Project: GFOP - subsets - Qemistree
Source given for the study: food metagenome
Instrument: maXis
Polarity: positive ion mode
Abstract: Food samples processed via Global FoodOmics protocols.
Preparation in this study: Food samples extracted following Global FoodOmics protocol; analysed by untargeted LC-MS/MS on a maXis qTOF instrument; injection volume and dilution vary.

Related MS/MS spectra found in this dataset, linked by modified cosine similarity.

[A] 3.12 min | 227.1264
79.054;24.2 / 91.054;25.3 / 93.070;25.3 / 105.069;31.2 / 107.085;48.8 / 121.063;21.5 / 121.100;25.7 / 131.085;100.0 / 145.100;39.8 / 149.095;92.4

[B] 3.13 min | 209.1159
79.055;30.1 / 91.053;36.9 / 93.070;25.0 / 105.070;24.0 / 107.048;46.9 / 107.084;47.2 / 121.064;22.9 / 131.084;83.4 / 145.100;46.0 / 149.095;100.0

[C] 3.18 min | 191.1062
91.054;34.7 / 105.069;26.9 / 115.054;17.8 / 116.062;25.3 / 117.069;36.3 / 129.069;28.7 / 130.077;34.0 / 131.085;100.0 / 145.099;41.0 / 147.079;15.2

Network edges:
B to A: +18.010, +H2O
C to A: +36.020, +H4O2

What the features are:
A: Level 2: 12-hydroxyjasmonic acid | C12H18O4 | [M+H]+ | O=C(O)CC1CCC(=O)C1CC=CCCO. Belongs to Lipids and lipid-like molecules > Fatty Acyls.
B: Composition C12H17O3+; not identified further.
C: Composition C12H15O2+; not identified further.
